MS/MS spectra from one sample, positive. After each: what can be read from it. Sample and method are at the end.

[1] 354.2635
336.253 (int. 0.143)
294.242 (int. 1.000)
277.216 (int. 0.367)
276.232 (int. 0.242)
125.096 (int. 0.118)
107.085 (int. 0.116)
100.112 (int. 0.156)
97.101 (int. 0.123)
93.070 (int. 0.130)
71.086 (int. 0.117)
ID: Composition C20H36NO4+; not identified further. Retention time: 321 s.
Peak assignments: 71.086 C5H11+; 93.070 C7H9+; 97.101 C7H13+; 100.112 C6H14N+; 107.085 C8H11+; 125.096 C8H13O+; 276.232 C18H30NO+; 277.216 C18H29O2+; 294.242 C18H32NO2+; 336.253 C20H34NO3+

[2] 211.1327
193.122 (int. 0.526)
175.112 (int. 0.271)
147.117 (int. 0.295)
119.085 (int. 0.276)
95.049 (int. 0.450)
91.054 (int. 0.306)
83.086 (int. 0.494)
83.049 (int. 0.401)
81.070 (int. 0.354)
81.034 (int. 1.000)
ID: Composition C12H19O3+; not identified further. Retention time: 322 s.
Peak assignments: 81.034 C5H5O+; 81.070 C6H9+; 83.049 C5H7O+; 83.086 C6H11+; 91.054 C7H7+; 95.049 C6H7O+; 119.085 C9H11+; 147.117 C11H15+; 175.112 C12H15O+; 193.122 C12H17O2+

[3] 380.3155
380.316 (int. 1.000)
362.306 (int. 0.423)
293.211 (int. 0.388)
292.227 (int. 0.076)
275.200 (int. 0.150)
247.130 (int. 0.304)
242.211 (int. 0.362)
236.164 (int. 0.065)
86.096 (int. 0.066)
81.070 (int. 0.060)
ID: Likely formula C23H41NO3 ([M+H]+, ion C23H42NO3+). Retention time: 322 s.
Peak assignments: 81.070 C6H9+; 86.096 C5H12N+; 236.164 C14H22NO2+; 242.211 C14H28NO2+; 292.227 C18H30NO2+; 293.211 C18H29O3+; 362.306 C23H40NO2+; 380.316 C23H42NO3+ precursor

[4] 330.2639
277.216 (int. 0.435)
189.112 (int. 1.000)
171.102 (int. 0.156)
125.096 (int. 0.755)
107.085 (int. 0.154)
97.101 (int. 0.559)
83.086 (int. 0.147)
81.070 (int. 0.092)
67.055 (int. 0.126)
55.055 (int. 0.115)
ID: Likely formula C18H32O4 ([M+NH4]+, ion C18H36NO4+). Retention time: 323 s.
Peak assignments: 55.055 C4H7+; 67.055 C5H7+; 81.070 C6H9+; 83.086 C6H11+; 97.101 C7H13+; 107.085 C8H11+; 125.096 C8H13O+; 171.102 C9H15O3+; 189.112 C9H17O4+; 277.216 C18H29O2+

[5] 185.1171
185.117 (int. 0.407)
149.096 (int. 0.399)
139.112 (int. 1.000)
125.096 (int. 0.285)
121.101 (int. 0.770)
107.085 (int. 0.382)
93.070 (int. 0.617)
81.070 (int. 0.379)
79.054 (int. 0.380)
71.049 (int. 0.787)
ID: Composition C10H17O3+; not identified further. Retention time: 323 s.
Peak assignments: 71.049 C4H7O+; 79.054 C6H7+; 81.070 C6H9+; 93.070 C7H9+; 107.085 C8H11+; 125.096 C8H13O+; 139.112 C9H15O+; 149.096 C10H13O+; 185.117 C10H17O3+ precursor

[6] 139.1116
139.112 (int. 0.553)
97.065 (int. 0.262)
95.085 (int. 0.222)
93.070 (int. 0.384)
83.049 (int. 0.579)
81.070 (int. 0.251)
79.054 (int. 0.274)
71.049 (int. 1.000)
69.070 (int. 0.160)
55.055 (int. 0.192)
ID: Composition C9H15O+; not identified further. Possibly an in-source product of scan 5. Retention time: 324 s.
Peak assignments: 55.055 C4H7+; 69.070 C5H9+; 71.049 C4H7O+; 79.054 C6H7+; 81.070 C6H9+; 83.049 C5H7O+; 93.070 C7H9+; 95.085 C7H11+; 97.065 C6H9O+; 139.112 C9H15O+ precursor

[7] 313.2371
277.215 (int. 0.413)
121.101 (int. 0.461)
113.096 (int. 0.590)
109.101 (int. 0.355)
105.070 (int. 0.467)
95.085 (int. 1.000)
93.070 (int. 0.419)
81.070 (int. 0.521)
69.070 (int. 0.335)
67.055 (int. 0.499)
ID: Level 3: related to FA 18:2;O, with +O (+15.9949 Da). So [M+H]+ of C18H32O4. Probably an extra oxygen (hydroxylated or oxidized form); the site is not known. Treat the relationship as a lead only. Retention time: 327 s.
Peak assignments: 67.055 C5H7+; 69.070 C5H9+; 81.070 C6H9+; 93.070 C7H9+; 95.085 C7H11+; 105.070 C8H9+; 109.101 C8H13+; 113.096 C7H13O+; 277.215 C18H29O2+

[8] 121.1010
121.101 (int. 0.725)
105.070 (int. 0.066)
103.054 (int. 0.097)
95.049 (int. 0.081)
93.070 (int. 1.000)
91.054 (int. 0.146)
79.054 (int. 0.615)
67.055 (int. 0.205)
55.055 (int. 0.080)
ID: Composition C9H13+; not identified further. Retention time: 327 s.
Peak assignments: 55.055 C4H7+; 67.055 C5H7+; 79.054 C6H7+; 91.054 C7H7+; 93.070 C7H9+; 105.070 C8H9+

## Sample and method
Source given for the study: environmental samples
MS platform: Q Exactive
Study design: Environmental samples from many habitats (soil, sediment, water, plants, animals) contributed to the Earth Microbiome Project were profiled by untargeted LC-MS/MS. The design is a cross-habitat survey without a single intervention; blanks and QC mixes are included.
Sample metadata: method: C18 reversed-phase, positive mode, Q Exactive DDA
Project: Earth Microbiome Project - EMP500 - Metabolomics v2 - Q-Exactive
